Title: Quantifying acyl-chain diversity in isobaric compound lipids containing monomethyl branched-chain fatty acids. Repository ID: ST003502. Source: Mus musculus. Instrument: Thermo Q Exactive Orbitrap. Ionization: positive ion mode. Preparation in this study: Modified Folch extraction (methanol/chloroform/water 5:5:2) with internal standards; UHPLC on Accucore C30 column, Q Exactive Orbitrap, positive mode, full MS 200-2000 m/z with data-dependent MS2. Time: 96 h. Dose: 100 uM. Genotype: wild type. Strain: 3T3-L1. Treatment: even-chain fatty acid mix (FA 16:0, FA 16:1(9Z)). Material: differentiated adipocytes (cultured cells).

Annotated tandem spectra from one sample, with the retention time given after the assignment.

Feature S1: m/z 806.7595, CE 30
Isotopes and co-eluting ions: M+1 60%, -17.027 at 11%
{57.033 = 45.3 "C3H5O+", 57.070 = 92.0 "C4H9+", 67.054 = 9.5 "C5H7+", 69.070 = 26.8 "C5H9+", 71.085 = 100.0 "C5H11+", 81.070 = 15.6 "C6H9+", 83.085 = 25.0 "C6H11+", 85.101 = 73.9 "C6H13+", 92.012 = 5.4, 95.085 = 13.4 "C7H11+", 97.101 = 19.1 "C7H13+", 99.117 = 7.4 "C7H15+", 109.101 = 9.5 "C8H13+", 111.116 = 11.2 "C8H15+", 121.101 = 8.1 "C9H13+", 123.117 = 5.8 "C9H15+", 127.148 = 4.4 "C9H19+", 135.117 = 7.4 "C10H15+", 137.132 = 3.2, 149.132 = 5.4 "C11H17+", 237.220 = 5.3 "C16H29O+", 295.264 = 3.4, 533.493 = 7.4, 535.508 = 77.6 "C35H67O3+", 547.473 = 28.8, 549.481 = 3.4}
Feature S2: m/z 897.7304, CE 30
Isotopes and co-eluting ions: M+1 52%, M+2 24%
{71.085 = 100.0 "C5H11+", 83.085 = 34.8 "C6H11+", 85.101 = 80.2 "C6H13+", 316.371 = 37.0, 474.137 = 38.2, 533.722 = 39.9}
Feature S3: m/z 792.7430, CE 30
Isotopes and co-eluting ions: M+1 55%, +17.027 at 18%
{57.070 = 45.1 "C4H9+", 61.989 = 7.2, 67.054 = 28.9 "C5H7+", 69.070 = 30.1 "C5H9+", 71.085 = 40.3 "C5H11+", 74.096 = 7.0, 81.070 = 52.0 "C6H9+", 83.086 = 28.0 "C6H11+", 85.101 = 24.9 "C6H13+", 92.011 = 18.1, 95.086 = 53.9 "C7H11+", 97.101 = 20.9 "C7H13+", 107.086 = 14.8 "C8H11+", 109.102 = 20.3 "C8H13+", 111.117 = 16.1 "C8H15+", 121.101 = 29.2 "C9H13+", 123.117 = 27.9 "C9H15+", 135.117 = 25.7 "C10H15+", 139.979 = 9.6, 225.069 = 8.0, 225.203 = 11.7, 226.253 = 14.5 "C15H32N+", 237.221 = 13.3 "C16H29O+", 240.269 = 32.0 "C16H34N+", 515.988 = 11.0, 521.455 = 13.2 "C33H61O4+", 535.469 = 100.0 "C34H63O4+", 549.486 = 67.9 "C35H65O4+"}
Feature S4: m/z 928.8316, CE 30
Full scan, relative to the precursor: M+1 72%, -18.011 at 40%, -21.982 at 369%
{67.054 = 42.6 "C5H7+", 69.070 = 40.2 "C5H9+", 71.085 = 42.6 "C5H11+", 80.948 = 72.5, 81.070 = 31.1 "C6H9+", 83.085 = 28.1 "C6H11+", 85.101 = 43.8 "C6H13+", 91.054 = 20.0 "C7H7+", 92.011 = 66.4, 93.070 = 56.9 "C7H9+", 95.085 = 100.0 "C7H11+", 97.101 = 26.5 "C7H13+", 98.925 = 18.5, 105.069 = 21.2 "C8H9+", 107.085 = 27.2 "C8H11+", 109.101 = 30.2 "C8H13+", 119.086 = 19.6 "C9H11+", 121.101 = 45.7 "C9H13+", 123.117 = 29.4 "C9H15+", 125.131 = 20.0, 131.086 = 23.6 "C10H11+", 133.101 = 23.4 "C10H13+", 135.116 = 26.5 "C10H15+", 205.193 = 30.4, 220.183 = 19.3, 270.094 = 21.5, 271.241 = 21.0 "C20H31+", 276.827 = 20.3, 280.785 = 18.7, 339.290 = 30.9 "C24H37N+•", 341.305 = 31.1 "C21H41O3+", 595.706 = 22.4, 605.548 = 92.6 "C39H73O4+", 627.531 = 31.5 "C41H71O4+", 655.562 = 24.6 "C43H75O4+", 697.852 = 25.2}
Feature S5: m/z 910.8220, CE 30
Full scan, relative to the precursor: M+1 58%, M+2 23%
{69.070 = 9.8 "C5H9+", 71.085 = 57.6 "C5H11+", 81.069 = 5.9 "C6H9+", 83.085 = 10.6 "C6H11+", 85.101 = 53.9 "C6H13+", 88.112 = 15.8, 88.946 = 3.7, 92.010 = 18.8, 95.085 = 8.2 "C7H11+", 97.101 = 9.0 "C7H13+", 102.128 = 100.0, 103.131 = 17.9, 109.101 = 5.0 "C8H13+", 120.943 = 4.3, 143.959 = 4.8, 159.117 = 5.5 "C12H15+", 185.131 = 4.3, 228.264 = 4.6, 239.174 = 3.8, 320.243 = 4.6 "C16H34NO5+", 485.330 = 5.3, 563.536 = 16.1, 611.541 = 9.1}
Feature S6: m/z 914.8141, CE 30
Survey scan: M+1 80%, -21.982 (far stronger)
{67.054 = 15.9 "C5H7+", 80.948 = 12.0, 81.070 = 30.9 "C6H9+", 83.086 = 13.0 "C6H11+", 85.101 = 14.3 "C6H13+", 91.054 = 15.1 "C7H7+", 92.009 = 100.0, 93.070 = 15.5 "C7H9+", 95.086 = 29.7 "C7H11+", 97.102 = 13.6 "C7H13+", 109.101 = 23.1 "C8H13+", 121.101 = 21.6 "C9H13+", 123.117 = 10.8 "C9H15+", 133.101 = 13.7 "C10H13+", 170.064 = 11.2, 196.007 = 11.0, 284.131 = 13.8, 339.290 = 15.1, 591.532 = 56.7 "C38H71O4+"}
Feature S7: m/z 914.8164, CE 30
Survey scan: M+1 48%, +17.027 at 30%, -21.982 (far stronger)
{67.054 = 57.0 "C5H7+", 69.070 = 50.3 "C5H9+", 81.070 = 74.8 "C6H9+", 83.085 = 62.8 "C6H11+", 91.054 = 17.3 "C7H7+", 92.008 = 64.8, 93.070 = 30.6 "C7H9+", 95.085 = 87.8 "C7H11+", 97.101 = 49.5 "C7H13+", 109.101 = 65.9 "C8H13+", 121.101 = 19.6 "C9H13+", 135.117 = 39.7 "C10H15+", 265.253 = 29.9, 322.368 = 20.9, 359.718 = 20.2, 603.535 = 50.0 "C39H71O4+", 615.534 = 100.0 "C40H71O4+", 617.544 = 31.5, 629.537 = 23.8 "C40H71NO4+•"}
Feature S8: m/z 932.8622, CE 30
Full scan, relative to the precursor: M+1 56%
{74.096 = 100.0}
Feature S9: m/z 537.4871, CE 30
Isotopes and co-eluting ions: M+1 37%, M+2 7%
{55.054 = 7.2 "C4H7+", 57.070 = 100.0 "C4H9+", 67.054 = 19.8 "C5H7+", 69.070 = 23.5 "C5H9+", 71.085 = 81.7 "C5H11+", 81.070 = 38.1 "C6H9+", 83.085 = 33.7 "C6H11+", 85.101 = 48.6 "C6H13+", 92.007 = 5.2, 95.085 = 66.4 "C7H11+", 97.101 = 14.5 "C7H13+", 109.101 = 38.7 "C8H13+", 111.117 = 6.8 "C8H15+", 123.117 = 18.2 "C9H15+", 137.132 = 5.8 "C10H17+", 151.148 = 3.7, 225.219 = 9.8, 239.236 = 7.1 "C16H31O+", 537.485 = 78.6 "precursor"}
Feature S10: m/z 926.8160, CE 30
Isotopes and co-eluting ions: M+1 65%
{67.054 = 35.8 "C5H7+", 69.070 = 19.5 "C5H9+", 71.085 = 32.8 "C5H11+", 79.054 = 18.7 "C6H7+", 81.070 = 72.8 "C6H9+", 83.085 = 38.3 "C6H11+", 85.101 = 30.4 "C6H13+", 91.054 = 40.4 "C7H7+", 93.070 = 33.1 "C7H9+", 95.085 = 79.5 "C7H11+", 97.101 = 32.5 "C7H13+", 105.069 = 37.2 "C8H9+", 107.085 = 17.4 "C8H11+", 109.101 = 52.6 "C8H13+", 117.069 = 27.9 "C9H9+", 119.085 = 47.3 "C9H11+", 121.101 = 37.8 "C9H13+", 123.117 = 20.8 "C9H15+", 131.085 = 34.0 "C10H11+", 133.101 = 44.9 "C10H13+", 135.116 = 22.8 "C10H15+", 145.101 = 21.7 "C11H13+", 147.116 = 18.1 "C11H15+", 157.101 = 16.2 "C12H13+", 171.116 = 25.8 "C13H15+", 185.132 = 15.3 "C14H17+", 201.164 = 15.0 "C15H21+", 203.179 = 49.8 "C15H23+", 269.225 = 21.2 "C20H29+", 287.237 = 15.6 "C20H31O+", 339.290 = 35.7 "C21H39O3+", 341.303 = 35.5 "C21H41O3+", 579.532 = 27.5 "C37H71O4+", 605.551 = 100.0 "C39H73O4+", 625.521 = 34.8, 627.527 = 24.6}
Feature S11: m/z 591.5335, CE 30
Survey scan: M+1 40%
{55.054 = 37.5 "C4H7+", 57.070 = 82.4 "C4H9+", 67.054 = 47.7 "C5H7+", 69.070 = 50.5 "C5H9+", 71.085 = 65.8 "C5H11+", 72.926 = 8.1, 79.054 = 8.7 "C6H7+", 81.070 = 68.9 "C6H9+", 83.085 = 83.0 "C6H11+", 85.101 = 46.9 "C6H13+", 92.011 = 21.3, 95.085 = 100.0 "C7H11+", 97.101 = 50.4 "C7H13+", 107.085 = 19.6 "C8H11+", 109.101 = 74.3 "C8H13+", 111.117 = 14.6 "C8H15+", 120.862 = 7.8, 121.101 = 23.4 "C9H13+", 123.116 = 22.1 "C9H15+", 135.116 = 20.5 "C10H15+", 141.066 = 7.6, 149.132 = 9.5 "C11H17+", 216.958 = 8.3, 247.241 = 8.1 "C18H31+", 591.533 = 95.1 "precursor"}
Feature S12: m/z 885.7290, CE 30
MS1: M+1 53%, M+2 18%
{69.070 = 17.5 "C5H9+", 71.085 = 100.0 "C5H11+", 81.070 = 15.2 "C6H9+", 85.101 = 82.9 "C6H13+", 92.008 = 27.2, 92.013 = 17.2, 108.973 = 13.8, 143.936 = 14.4, 206.045 = 16.5, 305.085 = 16.7, 538.521 = 35.0, 611.536 = 17.7, 828.205 = 18.2}
Feature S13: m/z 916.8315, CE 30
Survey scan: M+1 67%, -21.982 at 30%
{67.054 = 26.9 "C5H7+", 69.070 = 36.4 "C5H9+", 71.086 = 8.8 "C5H11+", 79.054 = 6.9 "C6H7+", 81.069 = 48.0 "C6H9+", 83.085 = 39.4 "C6H11+", 85.101 = 7.2 "C6H13+", 92.010 = 8.3, 93.069 = 12.1 "C7H9+", 95.085 = 54.9 "C7H11+", 97.065 = 3.9, 97.101 = 32.8 "C7H13+", 107.085 = 11.0 "C8H11+", 109.101 = 28.1 "C8H13+", 111.116 = 15.6 "C8H15+", 113.096 = 3.6, 121.101 = 27.6 "C9H13+", 123.117 = 12.4 "C9H15+", 135.116 = 26.1 "C10H15+", 137.132 = 5.9 "C10H17+", 149.131 = 11.3 "C11H17+", 151.149 = 6.4, 163.148 = 5.5 "C12H19+", 237.222 = 4.0, 247.241 = 4.7 "C18H31+", 251.237 = 4.2 "C17H31O+", 265.251 = 16.5, 279.268 = 4.6 "C19H35O+", 339.290 = 3.6, 561.487 = 7.7 "C36H65O4+", 575.499 = 7.6, 589.518 = 22.6 "C38H69O4+", 603.533 = 42.2 "C39H71O4+", 617.547 = 100.0 "C40H73O4+", 631.562 = 22.9, 645.576 = 22.0}
Feature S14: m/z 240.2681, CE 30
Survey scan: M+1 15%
{55.054 = 6.7 "C4H7+ (loss of C12H27N)", 57.070 = 5.6 "C4H9+ (loss of C12H25N)", 69.069 = 11.2 "C5H9+ (loss of C11H25N)", 71.085 = 4.7 "C5H11+ (loss of C11H23N)", 83.085 = 9.2 "C6H11+ (loss of C10H23N)", 85.101 = 4.4 "C6H13+ (loss of C10H21N)", 97.101 = 5.0 "C7H13+ (loss of C9H21N)", 101.979 = 2.8, 102.127 = 4.3 "C6H16N+ (loss of C10H18)", 103.131 = 3.3, 163.828 = 2.8, 240.267 = 100.0 "precursor"}
Feature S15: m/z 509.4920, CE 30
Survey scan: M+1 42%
{57.033 = 40.9 "C3H5O+", 57.070 = 100.0 "C4H9+", 71.085 = 83.2 "C5H11+", 71.933 = 3.9, 75.026 = 5.8, 81.070 = 4.7 "C6H9+", 83.085 = 4.0 "C6H11+", 85.101 = 64.2 "C6H13+", 92.012 = 14.6, 93.037 = 10.0, 95.085 = 9.9 "C7H11+", 97.101 = 4.1 "C7H13+", 109.100 = 4.3 "C8H13+", 123.116 = 3.5, 140.830 = 3.8, 224.241 = 3.6}
Feature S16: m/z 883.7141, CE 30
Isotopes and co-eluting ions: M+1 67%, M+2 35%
{62.914 = 16.2, 71.085 = 100.0 "C5H11+", 72.089 = 21.4, 85.101 = 83.4 "C6H13+", 188.127 = 20.6, 536.506 = 27.3, 753.550 = 22.9}
Feature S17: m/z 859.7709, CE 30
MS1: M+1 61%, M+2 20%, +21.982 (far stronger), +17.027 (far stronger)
{67.054 = 34.2 "C5H7+", 69.070 = 33.9 "C5H9+", 71.085 = 34.2 "C5H11+", 79.914 = 21.5, 81.070 = 71.7 "C6H9+", 83.085 = 59.8 "C6H11+", 85.101 = 32.9 "C6H13+", 92.011 = 100.0, 95.085 = 88.7 "C7H11+", 97.100 = 22.6 "C7H13+", 109.101 = 42.6 "C8H13+", 123.117 = 25.7 "C9H15+", 204.194 = 20.4, 286.096 = 23.6, 390.330 = 24.4, 577.514 = 93.3, 603.533 = 39.5 "C39H71O4+", 709.124 = 25.9}

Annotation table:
S1 (806.7595): C51H100NO5+; most likely C51H96O5 as [M+NH4]+. No structure assigned. Class: Glycerolipids. Eluted at 25.9 min.
S2 (897.7304): Best ion formula, uncertain: C55H102KO6+. Eluted at 26.1 min.
S3 (792.7430): Ion formula C50H98NO5+; adduct and structure open. Class: Glycerolipids. Eluted at 26.0 min.
S4 (928.8316): Ion formula C59H110NO6+; adduct and structure open. Class: Glycerolipids. Eluted at 26.6 min.
S5 (910.8220): Ion formula C59H108NO5+; adduct and structure open. Eluted at 26.4 min.
S6 (914.8141): Best ion formula, uncertain: C58H108NO6+. Eluted at 26.2 min.
S7 (914.8164): Ion formula C58H108NO6+; adduct and structure open. Class: Glycerolipids. Eluted at 25.8 min.
S8 (932.8622): Ion formula C59H114NO6+; adduct and structure open. Class: Glycerolipids. Eluted at 26.2 min.
S9 (537.4871): Ion formula C34H65O4+; adduct and structure open. Class: Glycerolipids. Eluted at 25.9 min.
S10 (926.8160): C59H108NO6+; most likely C59H104O6 as [M+NH4]+. No structure assigned. Class: Glycerolipids. Eluted at 26.1 min.
S11 (591.5335): Ion formula C38H71O4+; adduct and structure open. Class: Glycerolipids. Eluted at 26.6 min.
S12 (885.7290): Best ion formula, uncertain: C54H102KO6+. Eluted at 26.6 min.
S13 (916.8315): triacylglycerol; TG 55:3; C58H106O6; [M+NH4]+. Eluted at 26.5 min.
S14 (240.2681): Ion formula C16H34N+; adduct and structure open. (p = 1.00). Eluted at 26.4 min.
S15 (509.4920): Best ion formula, uncertain: C33H65O3+. Eluted at 26.0 min.
S16 (883.7141): Best ion formula, uncertain: C54H100KO6+. Eluted at 25.8 min.
S17 (859.7709): C55H103O6+; most likely C55H102O6 as [M+H]+. No structure assigned. Class: Glycerolipids. (p = 0.93). Eluted at 26.1 min.
